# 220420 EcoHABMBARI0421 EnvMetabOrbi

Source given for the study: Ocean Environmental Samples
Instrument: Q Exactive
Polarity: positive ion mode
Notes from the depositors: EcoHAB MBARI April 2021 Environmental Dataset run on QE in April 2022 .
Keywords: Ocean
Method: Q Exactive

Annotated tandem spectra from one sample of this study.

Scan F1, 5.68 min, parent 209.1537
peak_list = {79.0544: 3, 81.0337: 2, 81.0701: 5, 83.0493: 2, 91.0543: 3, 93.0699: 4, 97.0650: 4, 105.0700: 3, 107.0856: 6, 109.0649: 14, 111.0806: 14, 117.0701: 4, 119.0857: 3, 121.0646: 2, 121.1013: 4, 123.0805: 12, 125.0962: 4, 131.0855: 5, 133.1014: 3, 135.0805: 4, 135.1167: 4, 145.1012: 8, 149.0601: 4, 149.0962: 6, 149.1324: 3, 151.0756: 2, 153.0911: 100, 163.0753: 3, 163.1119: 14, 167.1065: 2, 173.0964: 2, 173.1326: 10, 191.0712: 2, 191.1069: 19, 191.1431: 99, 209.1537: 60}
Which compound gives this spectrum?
Composition C13H21O2+; not identified further.
Assigned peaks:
  m/z 81.0701 C6H9+
  m/z 97.0650 C6H9O+
  m/z 107.0856 C8H11+
  m/z 109.0649 C7H9O+
  m/z 111.0806 C7H11O+ loss of C6H10O
  m/z 121.1013 C9H13+ loss of C4H8O2
  m/z 123.0805 C8H11O+ loss of C5H10O
  m/z 125.0962 C8H13O+ loss of C5H8O
  m/z 131.0855 C10H11+ loss of C3H10O2
  m/z 135.1167 C10H15+ loss of C3H6O2
  m/z 145.1012 C11H13+ loss of C2H8O2
  m/z 149.0962 C10H13O+ loss of C3H8O
  m/z 153.0911 C9H13O2+ loss of C4H8
  m/z 163.1119 C11H15O+ loss of C2H6O
  m/z 173.1326 C13H17+ loss of 2 H2O
  m/z 191.1431 C13H19O+ loss of H2O
  m/z 209.1537 precursor
Candidates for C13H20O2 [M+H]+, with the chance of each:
  7% CC(=O)C=CC12OC1(C)CCCC2(C)C
  3% hydroxy-beta-ionone, CC(=O)C=CC1=C(C)CC(O)CC1(C)C
  90% not listed

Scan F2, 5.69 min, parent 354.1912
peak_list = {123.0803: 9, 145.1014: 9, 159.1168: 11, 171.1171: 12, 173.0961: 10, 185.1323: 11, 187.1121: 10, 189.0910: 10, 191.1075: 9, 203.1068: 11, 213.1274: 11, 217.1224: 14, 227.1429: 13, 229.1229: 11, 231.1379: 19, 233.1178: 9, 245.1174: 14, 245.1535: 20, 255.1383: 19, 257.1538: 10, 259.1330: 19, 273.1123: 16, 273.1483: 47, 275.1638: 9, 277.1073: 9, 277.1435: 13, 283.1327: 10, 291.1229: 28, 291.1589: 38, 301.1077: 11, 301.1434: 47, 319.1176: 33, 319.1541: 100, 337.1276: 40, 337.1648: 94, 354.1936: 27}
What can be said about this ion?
Ion C18H28NO6+, likely [M+NH4]+ of C18H24O6; structure open.
Assigned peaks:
  m/z 123.0803 C8H11O+
  m/z 145.1014 C11H13+
  m/z 159.1168 C12H15+
  m/z 171.1171 C13H15+
  m/z 173.0961 C12H13O+
  m/z 185.1323 C14H17+
  m/z 187.1121 C13H15O+
  m/z 189.0910 C12H13O2+
  m/z 191.1075 C12H15O2+
  m/z 203.1068 C13H15O2+
  m/z 213.1274 C15H17O+
  m/z 217.1224 C14H17O2+
  m/z 227.1429 C16H19O+
  m/z 229.1229 C15H17O2+
  m/z 231.1379 C15H19O2+
  m/z 233.1178 C14H17O3+
  m/z 245.1174 C15H17O3+
  m/z 245.1535 C16H21O2+
  m/z 255.1383 C17H19O2+ loss of CH9NO4
  m/z 257.1538 C17H21O2+ loss of CH7NO4
  m/z 259.1330 C16H19O3+ loss of C2H9NO3
  m/z 273.1123 C16H17O4+ loss of C2H11NO2
  m/z 273.1483 C17H21O3+ loss of CH7NO3
  m/z 275.1638 C17H23O3+ loss of CH5NO3
  m/z 277.1073 C15H17O5+ loss of C3H11NO
  m/z 277.1435 C16H21O4+ loss of C2H7NO2
  m/z 283.1327 C18H19O3+ loss of H9NO3
  m/z 291.1229 C16H19O5+ loss of C2H9NO
  m/z 291.1589 C17H23O4+ loss of CH5NO2
  m/z 301.1434 C18H21O4+ loss of 2 H2O + NH3
  m/z 319.1541 C18H23O5+ loss of H2O + NH3
  m/z 337.1648 C18H25O6+ loss of NH3
  m/z 354.1936 precursor

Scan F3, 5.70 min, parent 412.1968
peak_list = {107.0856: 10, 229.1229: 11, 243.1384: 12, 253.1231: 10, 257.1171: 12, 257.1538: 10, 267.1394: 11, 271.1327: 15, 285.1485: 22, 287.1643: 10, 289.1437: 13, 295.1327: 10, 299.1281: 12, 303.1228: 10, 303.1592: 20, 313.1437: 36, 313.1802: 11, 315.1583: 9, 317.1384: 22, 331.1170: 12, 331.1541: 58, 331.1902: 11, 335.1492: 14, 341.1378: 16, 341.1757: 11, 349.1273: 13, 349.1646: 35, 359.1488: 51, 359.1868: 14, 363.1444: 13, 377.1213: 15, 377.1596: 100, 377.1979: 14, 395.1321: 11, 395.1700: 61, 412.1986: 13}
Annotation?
Ion C20H30NO8+, likely [M+NH4]+ of C20H26O8; structure open.
Assigned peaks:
  m/z 107.0856 C8H11+
  m/z 229.1229 C15H17O2+
  m/z 243.1384 C16H19O2+
  m/z 253.1231 C17H17O2+
  m/z 257.1538 C17H21O2+
  m/z 271.1327 C17H19O3+
  m/z 285.1485 C18H21O3+
  m/z 287.1643 C18H23O3+
  m/z 289.1437 C17H21O4+
  m/z 295.1327 C19H19O3+
  m/z 299.1281 C18H19O4+
  m/z 303.1228 C17H19O5+
  m/z 303.1592 C18H23O4+
  m/z 313.1437 C19H21O4+ loss of CH9NO4
  m/z 317.1384 C18H21O5+ loss of C2H9NO3
  m/z 331.1170 C18H19O6+ loss of C2H11NO2
  m/z 331.1541 C19H23O5+ loss of CH7NO3
  m/z 335.1492 C18H23O6+ loss of C2H7NO2
  m/z 341.1378 C20H21O5+ loss of H9NO3
  m/z 349.1646 C19H25O6+ loss of CH5NO2
  m/z 359.1488 C20H23O6+ loss of 2 H2O + NH3
  m/z 363.1444 C19H23O7+ loss of CH7NO
  m/z 377.1596 C20H25O7+ loss of H2O + NH3
  m/z 395.1700 C20H27O8+ loss of NH3
  m/z 412.1986 precursor

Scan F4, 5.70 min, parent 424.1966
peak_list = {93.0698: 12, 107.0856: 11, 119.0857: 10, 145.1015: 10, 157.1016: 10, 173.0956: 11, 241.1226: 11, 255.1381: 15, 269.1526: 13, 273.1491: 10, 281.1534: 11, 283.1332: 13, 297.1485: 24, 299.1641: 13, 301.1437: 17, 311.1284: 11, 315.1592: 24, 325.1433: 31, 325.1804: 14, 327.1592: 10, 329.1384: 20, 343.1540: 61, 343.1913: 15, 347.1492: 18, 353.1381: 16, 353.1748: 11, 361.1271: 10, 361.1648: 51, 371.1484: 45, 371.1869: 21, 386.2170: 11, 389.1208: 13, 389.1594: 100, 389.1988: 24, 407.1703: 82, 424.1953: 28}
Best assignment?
Ion C21H30NO8+, likely [M+NH4]+ of C21H26O8; structure open.
Assigned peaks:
  m/z 93.0698 C7H9+
  m/z 107.0856 C8H11+
  m/z 119.0857 C9H11+
  m/z 145.1015 C11H13+
  m/z 157.1016 C12H13+
  m/z 173.0956 C12H13O+
  m/z 241.1226 C16H17O2+
  m/z 255.1381 C17H19O2+
  m/z 273.1491 C17H21O3+
  m/z 281.1534 C19H21O2+
  m/z 283.1332 C18H19O3+
  m/z 297.1485 C19H21O3+
  m/z 299.1641 C19H23O3+
  m/z 301.1437 C18H21O4+
  m/z 311.1284 C19H19O4+
  m/z 315.1592 C19H23O4+
  m/z 325.1433 C20H21O4+ loss of CH9NO4
  m/z 327.1592 C20H23O4+ loss of CH7NO4
  m/z 329.1384 C19H21O5+ loss of C2H9NO3
  m/z 343.1540 C20H23O5+ loss of CH7NO3
  m/z 347.1492 C19H23O6+ loss of C2H7NO2
  m/z 353.1381 C21H21O5+ loss of H9NO3
  m/z 361.1648 C20H25O6+ loss of CH5NO2
  m/z 371.1484 C21H23O6+ loss of 2 H2O + NH3
  m/z 389.1594 C21H25O7+ loss of H2O + NH3
  m/z 407.1703 C21H27O8+ loss of NH3
  m/z 424.1953 precursor

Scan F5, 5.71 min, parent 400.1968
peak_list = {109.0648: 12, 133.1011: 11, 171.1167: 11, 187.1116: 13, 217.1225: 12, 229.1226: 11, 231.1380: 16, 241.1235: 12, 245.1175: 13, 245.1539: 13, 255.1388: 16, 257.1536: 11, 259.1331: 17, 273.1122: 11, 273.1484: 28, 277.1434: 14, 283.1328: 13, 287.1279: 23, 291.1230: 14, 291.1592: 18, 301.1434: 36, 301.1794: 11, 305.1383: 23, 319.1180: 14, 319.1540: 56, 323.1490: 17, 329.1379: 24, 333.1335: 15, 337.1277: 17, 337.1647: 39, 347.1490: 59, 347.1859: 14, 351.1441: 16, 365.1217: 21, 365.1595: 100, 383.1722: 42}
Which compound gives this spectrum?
Ion C19H30NO8+, likely [M+NH4]+ of C19H26O8; structure open.
Assigned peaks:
  m/z 109.0648 C7H9O+
  m/z 133.1011 C10H13+
  m/z 171.1167 C13H15+
  m/z 187.1116 C13H15O+
  m/z 217.1225 C14H17O2+
  m/z 231.1380 C15H19O2+
  m/z 245.1539 C16H21O2+
  m/z 255.1388 C17H19O2+
  m/z 257.1536 C17H21O2+
  m/z 259.1331 C16H19O3+
  m/z 273.1122 C16H17O4+
  m/z 273.1484 C17H21O3+
  m/z 277.1434 C16H21O4+
  m/z 283.1328 C18H19O3+
  m/z 287.1279 C17H19O4+
  m/z 291.1230 C16H19O5+
  m/z 291.1592 C17H23O4+
  m/z 301.1434 C18H21O4+ loss of CH9NO4
  m/z 305.1383 C17H21O5+ loss of C2H9NO3
  m/z 319.1180 C17H19O6+ loss of C2H11NO2
  m/z 319.1540 C18H23O5+ loss of CH7NO3
  m/z 323.1490 C17H23O6+ loss of C2H7NO2
  m/z 329.1379 C19H21O5+ loss of H9NO3
  m/z 333.1335 C18H21O6+ loss of CH9NO2
  m/z 337.1277 C17H21O7+ loss of C2H9NO
  m/z 337.1647 C18H25O6+ loss of CH5NO2
  m/z 347.1490 C19H23O6+ loss of 2 H2O + NH3
  m/z 351.1441 C18H23O7+ loss of CH7NO
  m/z 365.1595 C19H25O7+ loss of H2O + NH3

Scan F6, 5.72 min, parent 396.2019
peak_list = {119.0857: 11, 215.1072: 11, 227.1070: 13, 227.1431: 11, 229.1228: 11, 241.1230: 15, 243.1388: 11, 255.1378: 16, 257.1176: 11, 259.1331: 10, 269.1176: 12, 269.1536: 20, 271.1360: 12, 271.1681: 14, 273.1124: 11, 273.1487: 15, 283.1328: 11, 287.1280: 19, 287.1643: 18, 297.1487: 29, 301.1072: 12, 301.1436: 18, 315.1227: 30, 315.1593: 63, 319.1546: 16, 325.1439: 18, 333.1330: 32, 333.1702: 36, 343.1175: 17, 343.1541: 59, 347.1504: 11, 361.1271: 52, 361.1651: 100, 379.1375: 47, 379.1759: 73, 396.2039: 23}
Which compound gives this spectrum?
Ion C20H30NO7+, likely [M+NH4]+ of C20H26O7; structure open.
Assigned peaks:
  m/z 119.0857 C9H11+
  m/z 215.1072 C14H15O2+
  m/z 227.1431 C16H19O+
  m/z 229.1228 C15H17O2+
  m/z 243.1388 C16H19O2+
  m/z 255.1378 C17H19O2+
  m/z 259.1331 C16H19O3+
  m/z 269.1176 C17H17O3+
  m/z 269.1536 C18H21O2+
  m/z 273.1487 C17H21O3+
  m/z 283.1328 C18H19O3+
  m/z 287.1280 C17H19O4+
  m/z 287.1643 C18H23O3+
  m/z 297.1487 C19H21O3+ loss of CH9NO4
  m/z 301.1072 C17H17O5+ loss of C3H13NO2
  m/z 301.1436 C18H21O4+ loss of C2H9NO3
  m/z 315.1227 C18H19O5+ loss of C2H11NO2
  m/z 315.1593 C19H23O4+ loss of CH7NO3
  m/z 319.1546 C18H23O5+ loss of C2H7NO2
  m/z 325.1439 C20H21O4+ loss of H9NO3
  m/z 333.1330 C18H21O6+ loss of C2H9NO
  m/z 333.1702 C19H25O5+ loss of CH5NO2
  m/z 343.1541 C20H23O5+ loss of 2 H2O + NH3
  m/z 361.1651 C20H25O6+ loss of H2O + NH3
  m/z 379.1759 C20H27O7+ loss of NH3
  m/z 396.2039 precursor

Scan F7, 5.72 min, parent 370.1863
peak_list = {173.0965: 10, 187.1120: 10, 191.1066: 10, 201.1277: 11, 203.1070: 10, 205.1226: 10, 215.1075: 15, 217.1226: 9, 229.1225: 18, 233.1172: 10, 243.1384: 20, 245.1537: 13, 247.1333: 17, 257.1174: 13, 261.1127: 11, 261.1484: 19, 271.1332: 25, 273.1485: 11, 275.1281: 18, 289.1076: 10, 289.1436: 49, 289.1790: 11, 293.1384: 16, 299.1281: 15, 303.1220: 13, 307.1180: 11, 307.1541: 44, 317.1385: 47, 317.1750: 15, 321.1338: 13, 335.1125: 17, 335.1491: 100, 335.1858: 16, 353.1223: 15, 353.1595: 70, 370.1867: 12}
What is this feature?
Ion C18H28NO7+, likely [M+NH4]+ of C18H24O7; structure open.
Assigned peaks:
  m/z 173.0965 C12H13O+
  m/z 187.1120 C13H15O+
  m/z 191.1066 C12H15O2+
  m/z 201.1277 C14H17O+
  m/z 203.1070 C13H15O2+
  m/z 205.1226 C13H17O2+
  m/z 217.1226 C14H17O2+
  m/z 229.1225 C15H17O2+
  m/z 233.1172 C14H17O3+
  m/z 243.1384 C16H19O2+
  m/z 245.1537 C16H21O2+
  m/z 247.1333 C15H19O3+
  m/z 257.1174 C16H17O3+
  m/z 261.1127 C15H17O4+
  m/z 261.1484 C16H21O3+
  m/z 271.1332 C17H19O3+ loss of CH9NO4
  m/z 273.1485 C17H21O3+ loss of CH7NO4
  m/z 275.1281 C16H19O4+ loss of C2H9NO3
  m/z 289.1076 C16H17O5+ loss of C2H11NO2
  m/z 289.1436 C17H21O4+ loss of CH7NO3
  m/z 293.1384 C16H21O5+ loss of C2H7NO2
  m/z 299.1281 C18H19O4+ loss of H9NO3
  m/z 303.1220 C17H19O5+ loss of CH9NO2
  m/z 307.1180 C16H19O6+ loss of C2H9NO
  m/z 307.1541 C17H23O5+ loss of CH5NO2
  m/z 317.1385 C18H21O5+ loss of 2 H2O + NH3
  m/z 321.1338 C17H21O6+ loss of CH7NO
  m/z 335.1491 C18H23O6+ loss of H2O + NH3
  m/z 353.1595 C18H25O7+ loss of NH3
  m/z 370.1867 precursor

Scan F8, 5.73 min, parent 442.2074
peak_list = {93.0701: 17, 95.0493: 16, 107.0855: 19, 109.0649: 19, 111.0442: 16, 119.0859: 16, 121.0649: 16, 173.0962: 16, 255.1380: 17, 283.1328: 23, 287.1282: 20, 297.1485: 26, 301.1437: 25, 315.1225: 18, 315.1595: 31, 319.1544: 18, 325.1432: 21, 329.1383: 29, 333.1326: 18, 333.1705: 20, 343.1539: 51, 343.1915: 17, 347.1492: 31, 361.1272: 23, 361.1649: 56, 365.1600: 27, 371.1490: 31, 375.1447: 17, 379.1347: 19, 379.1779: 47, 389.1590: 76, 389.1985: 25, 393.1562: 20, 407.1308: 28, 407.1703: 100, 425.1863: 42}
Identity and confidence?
Ion C21H32NO9+, likely [M+NH4]+ of C21H28O9; structure open.
Assigned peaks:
  m/z 93.0701 C7H9+
  m/z 95.0493 C6H7O+
  m/z 107.0855 C8H11+
  m/z 109.0649 C7H9O+
  m/z 111.0442 C6H7O2+
  m/z 119.0859 C9H11+
  m/z 121.0649 C8H9O+
  m/z 173.0962 C12H13O+
  m/z 283.1328 C18H19O3+
  m/z 297.1485 C19H21O3+
  m/z 301.1437 C18H21O4+
  m/z 315.1225 C18H19O5+
  m/z 315.1595 C19H23O4+
  m/z 319.1544 C18H23O5+
  m/z 325.1432 C20H21O4+
  m/z 329.1383 C19H21O5+
  m/z 333.1326 C18H21O6+
  m/z 333.1705 C19H25O5+
  m/z 343.1539 C20H23O5+ loss of CH9NO4
  m/z 347.1492 C19H23O6+ loss of C2H9NO3
  m/z 361.1649 C20H25O6+ loss of CH7NO3
  m/z 365.1600 C19H25O7+ loss of C2H7NO2
  m/z 371.1490 C21H23O6+ loss of H9NO3
  m/z 375.1447 C20H23O7+ loss of CH9NO2
  m/z 389.1590 C21H25O7+ loss of 2 H2O + NH3
  m/z 407.1703 C21H27O8+ loss of H2O + NH3

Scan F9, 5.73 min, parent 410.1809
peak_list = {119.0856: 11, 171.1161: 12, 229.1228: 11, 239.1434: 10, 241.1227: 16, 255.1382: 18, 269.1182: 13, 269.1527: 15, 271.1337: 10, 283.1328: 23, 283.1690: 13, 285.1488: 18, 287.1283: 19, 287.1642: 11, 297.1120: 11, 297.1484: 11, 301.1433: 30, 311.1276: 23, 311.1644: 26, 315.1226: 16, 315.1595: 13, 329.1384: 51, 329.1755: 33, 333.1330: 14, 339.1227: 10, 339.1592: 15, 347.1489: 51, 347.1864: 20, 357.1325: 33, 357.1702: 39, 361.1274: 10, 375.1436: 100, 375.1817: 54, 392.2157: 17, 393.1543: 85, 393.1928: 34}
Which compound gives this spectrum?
Ion C20H28NO8+, likely [M+NH4]+ of C20H24O8; structure open.
Assigned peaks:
  m/z 119.0856 C9H11+
  m/z 171.1161 C13H15+
  m/z 229.1228 C15H17O2+
  m/z 239.1434 C17H19O+
  m/z 241.1227 C16H17O2+
  m/z 255.1382 C17H19O2+
  m/z 269.1182 C17H17O3+
  m/z 271.1337 C17H19O3+
  m/z 283.1328 C18H19O3+
  m/z 283.1690 C19H23O2+
  m/z 285.1488 C18H21O3+
  m/z 287.1283 C17H19O4+
  m/z 287.1642 C18H23O3+
  m/z 297.1120 C18H17O4+
  m/z 297.1484 C19H21O3+
  m/z 301.1433 C18H21O4+
  m/z 311.1276 C19H19O4+ loss of CH9NO4
  m/z 315.1226 C18H19O5+ loss of C2H9NO3
  m/z 315.1595 C19H23O4+ loss of CH5NO4
  m/z 329.1384 C19H21O5+ loss of CH7NO3
  m/z 333.1330 C18H21O6+ loss of C2H7NO2
  m/z 339.1227 C20H19O5+ loss of H9NO3
  m/z 347.1489 C19H23O6+ loss of CH5NO2
  m/z 357.1325 C20H21O6+ loss of 2 H2O + NH3
  m/z 361.1274 C19H21O7+ loss of CH7NO
  m/z 375.1436 C20H23O7+ loss of H2O + NH3
  m/z 393.1543 C20H25O8+ loss of NH3

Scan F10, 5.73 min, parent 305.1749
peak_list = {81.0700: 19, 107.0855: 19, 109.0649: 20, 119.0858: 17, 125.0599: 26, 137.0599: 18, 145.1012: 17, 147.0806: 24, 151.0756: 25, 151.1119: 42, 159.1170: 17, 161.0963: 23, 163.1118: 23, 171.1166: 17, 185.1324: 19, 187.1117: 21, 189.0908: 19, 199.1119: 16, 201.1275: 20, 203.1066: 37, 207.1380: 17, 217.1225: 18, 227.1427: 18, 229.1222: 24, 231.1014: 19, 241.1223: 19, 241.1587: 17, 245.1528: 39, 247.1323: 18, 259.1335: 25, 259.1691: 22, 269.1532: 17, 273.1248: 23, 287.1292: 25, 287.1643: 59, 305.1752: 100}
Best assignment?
Composition C18H25O4+; not identified further.
Assigned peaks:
  m/z 81.0700 C6H9+
  m/z 107.0855 C8H11+
  m/z 109.0649 C7H9O+
  m/z 119.0858 C9H11+
  m/z 125.0599 C7H9O2+
  m/z 137.0599 C8H9O2+
  m/z 145.1012 C11H13+
  m/z 147.0806 C10H11O+
  m/z 151.0756 C9H11O2+
  m/z 151.1119 C10H15O+
  m/z 159.1170 C12H15+
  m/z 161.0963 C11H13O+
  m/z 163.1118 C11H15O+
  m/z 171.1166 C13H15+
  m/z 185.1324 C14H17+
  m/z 187.1117 C13H15O+
  m/z 189.0908 C12H13O2+
  m/z 199.1119 C14H15O+
  m/z 201.1275 C14H17O+
  m/z 203.1066 C13H15O2+
  m/z 207.1380 C13H19O2+ loss of C5H6O2
  m/z 217.1225 C14H17O2+ loss of C4H8O2
  m/z 227.1427 C16H19O+ loss of C2H6O3
  m/z 229.1222 C15H17O2+ loss of C3H8O2
  m/z 231.1014 C14H15O3+ loss of C4H10O
  m/z 241.1223 C16H17O2+ loss of C2H8O2
  m/z 241.1587 C17H21O+ loss of CH2O2 + H2O
  m/z 245.1528 C16H21O2+ loss of C2H4O2
  m/z 247.1323 C15H19O3+ loss of C3H6O
  m/z 259.1335 C16H19O3+ loss of C2H6O
  m/z 259.1691 C17H23O2+ loss of CH2O2
  m/z 269.1532 C18H21O2+ loss of 2 H2O
  m/z 287.1643 C18H23O3+ loss of H2O
  m/z 305.1752 precursor

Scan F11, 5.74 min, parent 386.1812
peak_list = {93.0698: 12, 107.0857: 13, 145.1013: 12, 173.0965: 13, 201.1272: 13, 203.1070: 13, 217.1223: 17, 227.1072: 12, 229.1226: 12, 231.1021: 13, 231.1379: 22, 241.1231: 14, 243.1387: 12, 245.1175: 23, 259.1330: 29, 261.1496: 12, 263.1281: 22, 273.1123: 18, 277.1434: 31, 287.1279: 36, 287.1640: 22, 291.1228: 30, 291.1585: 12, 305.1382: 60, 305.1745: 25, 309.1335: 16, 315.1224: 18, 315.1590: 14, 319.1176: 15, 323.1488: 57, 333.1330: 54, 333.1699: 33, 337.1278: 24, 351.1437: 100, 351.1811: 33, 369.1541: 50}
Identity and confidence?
Ion C18H28NO8+, likely [M+NH4]+ of C18H24O8; structure open.
Assigned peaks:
  m/z 93.0698 C7H9+
  m/z 107.0857 C8H11+
  m/z 145.1013 C11H13+
  m/z 173.0965 C12H13O+
  m/z 201.1272 C14H17O+
  m/z 203.1070 C13H15O2+
  m/z 217.1223 C14H17O2+
  m/z 227.1072 C15H15O2+
  m/z 229.1226 C15H17O2+
  m/z 231.1379 C15H19O2+
  m/z 241.1231 C16H17O2+
  m/z 243.1387 C16H19O2+
  m/z 245.1175 C15H17O3+
  m/z 259.1330 C16H19O3+
  m/z 261.1496 C16H21O3+
  m/z 263.1281 C15H19O4+
  m/z 273.1123 C16H17O4+
  m/z 277.1434 C16H21O4+
  m/z 287.1279 C17H19O4+ loss of CH9NO4
  m/z 291.1228 C16H19O5+ loss of C2H9NO3
  m/z 291.1585 C17H23O4+ loss of CH5NO4
  m/z 305.1382 C17H21O5+ loss of CH7NO3
  m/z 309.1335 C16H21O6+ loss of C2H7NO2
  m/z 315.1224 C18H19O5+ loss of H9NO3
  m/z 319.1176 C17H19O6+ loss of CH9NO2
  m/z 323.1488 C17H23O6+ loss of CH5NO2
  m/z 333.1330 C18H21O6+ loss of 2 H2O + NH3
  m/z 337.1278 C17H21O7+ loss of CH7NO
  m/z 351.1437 C18H23O7+ loss of H2O + NH3
  m/z 369.1541 C18H25O8+ loss of NH3

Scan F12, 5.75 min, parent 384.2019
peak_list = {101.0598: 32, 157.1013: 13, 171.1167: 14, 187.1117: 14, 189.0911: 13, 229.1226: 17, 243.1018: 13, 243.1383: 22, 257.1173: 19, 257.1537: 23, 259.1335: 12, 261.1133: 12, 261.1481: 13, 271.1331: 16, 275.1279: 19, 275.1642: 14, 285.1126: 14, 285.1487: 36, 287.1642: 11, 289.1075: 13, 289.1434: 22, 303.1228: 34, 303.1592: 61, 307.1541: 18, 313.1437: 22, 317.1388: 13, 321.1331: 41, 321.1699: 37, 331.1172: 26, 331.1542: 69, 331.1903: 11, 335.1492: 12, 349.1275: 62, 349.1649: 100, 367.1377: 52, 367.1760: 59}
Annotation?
Ion C19H30NO7+, likely [M+NH4]+ of C19H26O7; structure open.
Assigned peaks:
  m/z 101.0598 C5H9O2+
  m/z 157.1013 C12H13+
  m/z 171.1167 C13H15+
  m/z 187.1117 C13H15O+
  m/z 189.0911 C12H13O2+
  m/z 243.1383 C16H19O2+
  m/z 257.1173 C16H17O3+
  m/z 257.1537 C17H21O2+
  m/z 259.1335 C16H19O3+
  m/z 261.1481 C16H21O3+
  m/z 271.1331 C17H19O3+
  m/z 275.1279 C16H19O4+
  m/z 275.1642 C17H23O3+
  m/z 285.1126 C17H17O4+ loss of C2H13NO3
  m/z 285.1487 C18H21O3+ loss of CH9NO4
  m/z 287.1642 C18H23O3+ loss of CH7NO4
  m/z 289.1075 C16H17O5+ loss of C3H13NO2
  m/z 289.1434 C17H21O4+ loss of C2H9NO3
  m/z 303.1228 C17H19O5+ loss of C2H11NO2
  m/z 303.1592 C18H23O4+ loss of CH7NO3
  m/z 307.1541 C17H23O5+ loss of C2H7NO2
  m/z 313.1437 C19H21O4+ loss of H9NO3
  m/z 317.1388 C18H21O5+ loss of CH9NO2
  m/z 321.1331 C17H21O6+ loss of C2H9NO
  m/z 321.1699 C18H25O5+ loss of CH5NO2
  m/z 331.1542 C19H23O5+ loss of 2 H2O + NH3
  m/z 335.1492 C18H23O6+ loss of CH7NO
  m/z 349.1649 C19H25O6+ loss of H2O + NH3
  m/z 367.1760 C19H27O7+ loss of NH3

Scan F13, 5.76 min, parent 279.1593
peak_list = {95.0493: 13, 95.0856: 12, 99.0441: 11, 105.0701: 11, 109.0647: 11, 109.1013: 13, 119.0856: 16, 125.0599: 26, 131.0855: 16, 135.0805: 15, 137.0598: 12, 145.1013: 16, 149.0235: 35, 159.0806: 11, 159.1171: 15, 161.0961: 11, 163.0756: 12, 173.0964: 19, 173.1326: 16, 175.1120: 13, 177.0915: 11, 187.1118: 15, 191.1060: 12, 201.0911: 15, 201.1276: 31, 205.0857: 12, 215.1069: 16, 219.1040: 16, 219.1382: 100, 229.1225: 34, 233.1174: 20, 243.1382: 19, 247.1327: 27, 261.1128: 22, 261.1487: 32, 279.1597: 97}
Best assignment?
Composition C16H23O4+; not identified further.
Assigned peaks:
  m/z 95.0493 C6H7O+
  m/z 95.0856 C7H11+
  m/z 99.0441 C5H7O2+
  m/z 105.0701 C8H9+
  m/z 109.0647 C7H9O+
  m/z 109.1013 C8H13+
  m/z 119.0856 C9H11+
  m/z 125.0599 C7H9O2+
  m/z 131.0855 C10H11+
  m/z 135.0805 C9H11O+
  m/z 137.0598 C8H9O2+
  m/z 145.1013 C11H13+
  m/z 149.0235 C8H5O3+
  m/z 159.0806 C11H11O+
  m/z 159.1171 C12H15+
  m/z 161.0961 C11H13O+
  m/z 163.0756 C10H11O2+
  m/z 173.0964 C12H13O+
  m/z 173.1326 C13H17+
  m/z 175.1120 C12H15O+
  m/z 177.0915 C11H13O2+
  m/z 187.1118 C13H15O+ loss of C3H8O3
  m/z 191.1060 C12H15O2+ loss of C4H8O2
  m/z 201.0911 C13H13O2+ loss of C3H10O2
  m/z 201.1276 C14H17O+ loss of C2H6O3
  m/z 205.0857 C12H13O3+ loss of C4H10O
  m/z 215.1069 C14H15O2+ loss of C2H8O2
  m/z 219.1382 C14H19O2+ loss of C2H4O2
  m/z 229.1225 C15H17O2+ loss of CH6O2
  m/z 233.1174 C14H17O3+ loss of C2H6O
  m/z 243.1382 C16H19O2+ loss of 2 H2O
  m/z 247.1327 C15H19O3+ loss of CH4O
  m/z 261.1487 C16H21O3+ loss of H2O
  m/z 279.1597 precursor

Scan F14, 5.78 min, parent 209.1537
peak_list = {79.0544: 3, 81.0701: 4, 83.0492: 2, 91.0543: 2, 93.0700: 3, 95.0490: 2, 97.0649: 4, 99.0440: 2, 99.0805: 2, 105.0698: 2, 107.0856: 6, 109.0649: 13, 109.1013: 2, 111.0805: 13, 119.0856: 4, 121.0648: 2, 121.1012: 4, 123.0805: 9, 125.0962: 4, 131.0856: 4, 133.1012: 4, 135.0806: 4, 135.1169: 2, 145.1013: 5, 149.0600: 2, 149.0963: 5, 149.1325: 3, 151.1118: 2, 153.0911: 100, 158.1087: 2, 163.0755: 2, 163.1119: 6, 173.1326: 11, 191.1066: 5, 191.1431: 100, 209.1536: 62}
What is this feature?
Composition C13H21O2+; not identified further.
Assigned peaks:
  m/z 97.0649 C6H9O+
  m/z 107.0856 C8H11+
  m/z 109.0649 C7H9O+
  m/z 111.0805 C7H11O+ loss of C6H10O
  m/z 119.0856 C9H11+ loss of C4H10O2
  m/z 123.0805 C8H11O+ loss of C5H10O
  m/z 125.0962 C8H13O+ loss of C5H8O
  m/z 131.0856 C10H11+ loss of C3H10O2
  m/z 135.0806 C9H11O+ loss of C4H10O
  m/z 145.1013 C11H13+ loss of C2H8O2
  m/z 149.0963 C10H13O+ loss of C3H8O
  m/z 153.0911 C9H13O2+ loss of C4H8
  m/z 163.1119 C11H15O+ loss of C2H6O
  m/z 173.1326 C13H17+ loss of 2 H2O
  m/z 191.1431 C13H19O+ loss of H2O
  m/z 209.1536 precursor
Candidates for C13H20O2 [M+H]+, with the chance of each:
  7% CC(=O)C=CC12OC1(C)CCCC2(C)C
  3% hydroxy-beta-ionone, CC(=O)C=CC1=C(C)CC(O)CC1(C)C
  90% not listed

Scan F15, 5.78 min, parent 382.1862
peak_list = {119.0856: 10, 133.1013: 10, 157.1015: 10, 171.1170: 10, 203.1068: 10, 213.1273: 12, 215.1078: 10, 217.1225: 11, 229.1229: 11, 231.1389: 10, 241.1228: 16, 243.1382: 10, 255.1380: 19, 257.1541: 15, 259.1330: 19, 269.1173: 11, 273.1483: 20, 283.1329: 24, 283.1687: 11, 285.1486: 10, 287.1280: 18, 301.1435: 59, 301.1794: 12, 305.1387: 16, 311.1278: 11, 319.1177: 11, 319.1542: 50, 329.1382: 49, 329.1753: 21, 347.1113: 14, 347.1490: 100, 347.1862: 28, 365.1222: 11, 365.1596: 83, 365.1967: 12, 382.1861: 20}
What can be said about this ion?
Ion C19H28NO7+, likely [M+NH4]+ of C19H24O7; structure open.
Assigned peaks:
  m/z 119.0856 C9H11+
  m/z 133.1013 C10H13+
  m/z 157.1015 C12H13+
  m/z 171.1170 C13H15+
  m/z 203.1068 C13H15O2+
  m/z 213.1273 C15H17O+
  m/z 217.1225 C14H17O2+
  m/z 229.1229 C15H17O2+
  m/z 231.1389 C15H19O2+
  m/z 241.1228 C16H17O2+
  m/z 243.1382 C16H19O2+
  m/z 255.1380 C17H19O2+
  m/z 257.1541 C17H21O2+
  m/z 259.1330 C16H19O3+
  m/z 269.1173 C17H17O3+
  m/z 273.1483 C17H21O3+
  m/z 283.1329 C18H19O3+ loss of CH9NO4
  m/z 285.1486 C18H21O3+ loss of CH7NO4
  m/z 287.1280 C17H19O4+ loss of C2H9NO3
  m/z 301.1435 C18H21O4+ loss of CH7NO3
  m/z 305.1387 C17H21O5+ loss of C2H7NO2
  m/z 311.1278 C19H19O4+ loss of H9NO3
  m/z 319.1177 C17H19O6+ loss of C2H9NO
  m/z 319.1542 C18H23O5+ loss of CH5NO2
  m/z 329.1382 C19H21O5+ loss of 2 H2O + NH3
  m/z 347.1490 C19H23O6+ loss of H2O + NH3
  m/z 365.1596 C19H25O7+ loss of NH3
  m/z 382.1861 precursor

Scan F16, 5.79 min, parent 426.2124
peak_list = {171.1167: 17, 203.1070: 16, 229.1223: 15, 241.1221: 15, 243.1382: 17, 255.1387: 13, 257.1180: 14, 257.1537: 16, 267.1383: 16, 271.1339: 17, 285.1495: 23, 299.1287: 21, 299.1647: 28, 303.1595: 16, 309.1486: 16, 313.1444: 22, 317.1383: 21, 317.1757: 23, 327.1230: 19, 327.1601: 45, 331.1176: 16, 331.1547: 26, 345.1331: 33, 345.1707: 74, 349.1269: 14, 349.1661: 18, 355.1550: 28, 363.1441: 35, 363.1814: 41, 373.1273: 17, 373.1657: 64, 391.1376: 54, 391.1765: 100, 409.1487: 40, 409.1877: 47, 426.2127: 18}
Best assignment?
Ion C21H32NO8+, likely [M+NH4]+ of C21H28O8; structure open.
Assigned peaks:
  m/z 171.1167 C13H15+
  m/z 203.1070 C13H15O2+
  m/z 229.1223 C15H17O2+
  m/z 243.1382 C16H19O2+
  m/z 257.1537 C17H21O2+
  m/z 267.1383 C18H19O2+
  m/z 285.1495 C18H21O3+
  m/z 299.1287 C18H19O4+
  m/z 299.1647 C19H23O3+
  m/z 303.1595 C18H23O4+
  m/z 309.1486 C20H21O3+
  m/z 313.1444 C19H21O4+
  m/z 317.1383 C18H21O5+
  m/z 317.1757 C19H25O4+
  m/z 327.1230 C19H19O5+ loss of C2H13NO3
  m/z 327.1601 C20H23O4+ loss of CH9NO4
  m/z 331.1176 C18H19O6+ loss of C3H13NO2
  m/z 331.1547 C19H23O5+ loss of C2H9NO3
  m/z 345.1331 C19H21O6+ loss of C2H11NO2
  m/z 345.1707 C20H25O5+ loss of CH7NO3
  m/z 355.1550 C21H23O5+ loss of H9NO3
  m/z 363.1441 C19H23O7+ loss of C2H9NO
  m/z 363.1814 C20H27O6+ loss of CH5NO2
  m/z 373.1657 C21H25O6+ loss of 2 H2O + NH3
  m/z 391.1765 C21H27O7+ loss of H2O + NH3
  m/z 426.2127 precursor

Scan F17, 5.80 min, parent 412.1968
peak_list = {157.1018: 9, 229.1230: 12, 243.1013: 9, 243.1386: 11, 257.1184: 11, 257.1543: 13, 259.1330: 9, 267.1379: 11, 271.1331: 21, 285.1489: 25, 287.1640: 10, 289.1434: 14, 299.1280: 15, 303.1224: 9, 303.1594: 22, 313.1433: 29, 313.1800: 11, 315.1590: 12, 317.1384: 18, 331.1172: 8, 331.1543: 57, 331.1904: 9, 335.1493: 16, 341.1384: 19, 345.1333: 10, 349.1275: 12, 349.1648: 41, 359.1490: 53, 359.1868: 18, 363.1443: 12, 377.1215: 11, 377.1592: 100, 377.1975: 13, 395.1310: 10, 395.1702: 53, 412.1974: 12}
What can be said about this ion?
Ion C20H30NO8+, likely [M+NH4]+ of C20H26O8; structure open.
Assigned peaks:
  m/z 157.1018 C12H13+
  m/z 229.1230 C15H17O2+
  m/z 243.1386 C16H19O2+
  m/z 257.1543 C17H21O2+
  m/z 259.1330 C16H19O3+
  m/z 267.1379 C18H19O2+
  m/z 271.1331 C17H19O3+
  m/z 285.1489 C18H21O3+
  m/z 287.1640 C18H23O3+
  m/z 289.1434 C17H21O4+
  m/z 299.1280 C18H19O4+
  m/z 303.1224 C17H19O5+
  m/z 303.1594 C18H23O4+
  m/z 313.1433 C19H21O4+ loss of CH9NO4
  m/z 315.1590 C19H23O4+ loss of CH7NO4
  m/z 317.1384 C18H21O5+ loss of C2H9NO3
  m/z 331.1172 C18H19O6+ loss of C2H11NO2
  m/z 331.1543 C19H23O5+ loss of CH7NO3
  m/z 335.1493 C18H23O6+ loss of C2H7NO2
  m/z 341.1384 C20H21O5+ loss of H9NO3
  m/z 345.1333 C19H21O6+ loss of CH9NO2
  m/z 349.1275 C18H21O7+ loss of C2H9NO
  m/z 349.1648 C19H25O6+ loss of CH5NO2
  m/z 359.1490 C20H23O6+ loss of 2 H2O + NH3
  m/z 363.1443 C19H23O7+ loss of CH7NO
  m/z 377.1592 C20H25O7+ loss of H2O + NH3
  m/z 395.1702 C20H27O8+ loss of NH3
  m/z 412.1974 precursor

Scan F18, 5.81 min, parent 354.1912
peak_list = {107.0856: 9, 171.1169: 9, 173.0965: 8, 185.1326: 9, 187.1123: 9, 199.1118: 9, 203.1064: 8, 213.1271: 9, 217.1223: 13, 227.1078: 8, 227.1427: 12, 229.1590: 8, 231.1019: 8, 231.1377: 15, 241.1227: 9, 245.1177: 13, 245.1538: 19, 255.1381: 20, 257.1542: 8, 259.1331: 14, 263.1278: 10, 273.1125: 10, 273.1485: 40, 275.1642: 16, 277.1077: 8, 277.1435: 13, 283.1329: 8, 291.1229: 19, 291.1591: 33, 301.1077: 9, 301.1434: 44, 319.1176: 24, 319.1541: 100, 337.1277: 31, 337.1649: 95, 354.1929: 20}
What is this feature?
Ion C18H28NO6+, likely [M+NH4]+ of C18H24O6; structure open.
Assigned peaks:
  m/z 107.0856 C8H11+
  m/z 171.1169 C13H15+
  m/z 173.0965 C12H13O+
  m/z 185.1326 C14H17+
  m/z 187.1123 C13H15O+
  m/z 203.1064 C13H15O2+
  m/z 213.1271 C15H17O+
  m/z 217.1223 C14H17O2+
  m/z 227.1427 C16H19O+
  m/z 229.1590 C16H21O+
  m/z 231.1377 C15H19O2+
  m/z 241.1227 C16H17O2+
  m/z 245.1177 C15H17O3+
  m/z 245.1538 C16H21O2+
  m/z 255.1381 C17H19O2+ loss of CH9NO4
  m/z 257.1542 C17H21O2+ loss of CH7NO4
  m/z 259.1331 C16H19O3+ loss of C2H9NO3
  m/z 263.1278 C15H19O4+ loss of C3H9NO2
  m/z 273.1125 C16H17O4+ loss of C2H11NO2
  m/z 273.1485 C17H21O3+ loss of CH7NO3
  m/z 275.1642 C17H23O3+ loss of CH5NO3
  m/z 277.1077 C15H17O5+ loss of C3H11NO
  m/z 277.1435 C16H21O4+ loss of C2H7NO2
  m/z 283.1329 C18H19O3+ loss of H9NO3
  m/z 291.1229 C16H19O5+ loss of C2H9NO
  m/z 291.1591 C17H23O4+ loss of CH5NO2
  m/z 301.1434 C18H21O4+ loss of 2 H2O + NH3
  m/z 319.1541 C18H23O5+ loss of H2O + NH3
  m/z 337.1649 C18H25O6+ loss of NH3
  m/z 354.1929 precursor
